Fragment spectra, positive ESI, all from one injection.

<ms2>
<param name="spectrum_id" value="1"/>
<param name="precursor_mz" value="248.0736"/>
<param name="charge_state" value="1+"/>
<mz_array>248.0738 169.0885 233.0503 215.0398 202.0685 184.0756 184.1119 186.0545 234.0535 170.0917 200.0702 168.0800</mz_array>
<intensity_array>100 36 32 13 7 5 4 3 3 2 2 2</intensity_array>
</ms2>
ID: Ion C13H14NO2S+, likely [M+H]+ of C13H13NO2S; structure open. (p = 0.88). Observed at 800 s.
Peak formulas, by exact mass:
- m/z 168.0800 C12H10N+
- m/z 184.0756 C12H10NO+
- m/z 184.1119 C13H14N+
- m/z 186.0545 C11H8NO2+
- m/z 200.0702 C12H10NO2+
- m/z 202.0685 C12H12NS+
- m/z 248.0738 C13H14NO2S+ (precursor)

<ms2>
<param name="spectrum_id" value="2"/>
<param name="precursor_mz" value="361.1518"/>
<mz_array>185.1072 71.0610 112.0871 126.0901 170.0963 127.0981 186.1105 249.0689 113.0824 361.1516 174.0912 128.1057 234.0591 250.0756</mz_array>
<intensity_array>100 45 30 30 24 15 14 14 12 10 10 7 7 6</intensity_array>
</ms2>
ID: Not annotated. Observed at 793 s.

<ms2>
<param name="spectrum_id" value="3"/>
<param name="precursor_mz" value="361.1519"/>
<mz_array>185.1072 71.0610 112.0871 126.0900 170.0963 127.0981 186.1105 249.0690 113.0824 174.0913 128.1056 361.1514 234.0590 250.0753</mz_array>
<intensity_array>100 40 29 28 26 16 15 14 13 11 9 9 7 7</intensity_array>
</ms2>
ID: No annotation. Observed at 797 s.

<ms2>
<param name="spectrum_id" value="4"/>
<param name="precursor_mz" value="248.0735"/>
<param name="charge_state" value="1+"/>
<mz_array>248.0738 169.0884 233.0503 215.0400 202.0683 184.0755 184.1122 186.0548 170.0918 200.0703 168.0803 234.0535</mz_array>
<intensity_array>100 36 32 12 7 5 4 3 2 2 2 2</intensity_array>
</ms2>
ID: Ion C13H14NO2S+, likely [M+H]+ of C13H13NO2S; structure open. (p = 0.88). Observed at 801 s.
Peak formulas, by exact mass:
- m/z 168.0803 C12H10N+
- m/z 184.0755 C12H10NO+
- m/z 184.1122 C13H14N+
- m/z 186.0548 C11H8NO2+
- m/z 200.0703 C12H10NO2+
- m/z 202.0683 C12H12NS+
- m/z 248.0738 C13H14NO2S+ (precursor)

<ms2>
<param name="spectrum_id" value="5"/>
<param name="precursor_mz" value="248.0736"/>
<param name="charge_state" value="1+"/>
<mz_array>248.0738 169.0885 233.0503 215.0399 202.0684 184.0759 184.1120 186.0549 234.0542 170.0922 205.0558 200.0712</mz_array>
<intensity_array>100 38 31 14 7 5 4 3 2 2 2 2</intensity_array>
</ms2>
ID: Ion C13H14NO2S+, likely [M+H]+ of C13H13NO2S; structure open. (p = 0.88). Observed at 801 s.
Peak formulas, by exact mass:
- m/z 184.0759 C12H10NO+
- m/z 184.1120 C13H14N+
- m/z 186.0549 C11H8NO2+
- m/z 200.0712 C12H10NO2+
- m/z 202.0684 C12H12NS+
- m/z 248.0738 C13H14NO2S+ (precursor)

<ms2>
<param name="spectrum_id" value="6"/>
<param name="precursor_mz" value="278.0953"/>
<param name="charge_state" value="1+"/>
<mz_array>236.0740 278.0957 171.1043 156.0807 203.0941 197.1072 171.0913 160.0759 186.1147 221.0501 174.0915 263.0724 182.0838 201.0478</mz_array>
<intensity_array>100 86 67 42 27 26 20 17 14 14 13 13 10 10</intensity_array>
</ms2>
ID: Ion C13H16N3O2S+, likely [M+H]+ of C13H15N3O2S; structure open. Class: Naphthalenes. (p = 0.96). Observed at 786 s.
Peak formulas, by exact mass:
- m/z 156.0807 C11H10N+
- m/z 160.0759 C10H10NO+
- m/z 197.1072 C13H13N2+
- m/z 201.0478 C11H9N2S+
- m/z 278.0957 C13H16N3O2S+ (precursor)

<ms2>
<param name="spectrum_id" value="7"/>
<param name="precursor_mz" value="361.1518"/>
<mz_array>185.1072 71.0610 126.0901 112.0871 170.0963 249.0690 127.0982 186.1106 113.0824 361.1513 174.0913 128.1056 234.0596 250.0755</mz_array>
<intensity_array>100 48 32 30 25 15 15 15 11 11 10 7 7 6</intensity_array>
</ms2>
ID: Unassigned. Observed at 788 s.

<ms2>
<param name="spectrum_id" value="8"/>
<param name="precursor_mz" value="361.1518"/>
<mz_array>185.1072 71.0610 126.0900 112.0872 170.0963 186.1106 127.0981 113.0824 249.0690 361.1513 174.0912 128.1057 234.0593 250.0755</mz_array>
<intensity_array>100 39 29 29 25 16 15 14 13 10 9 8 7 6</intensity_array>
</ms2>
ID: Unknown. Observed at 798 s.

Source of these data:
Source given for the study: environmental samples
Method: carbonyl derivatization
Study: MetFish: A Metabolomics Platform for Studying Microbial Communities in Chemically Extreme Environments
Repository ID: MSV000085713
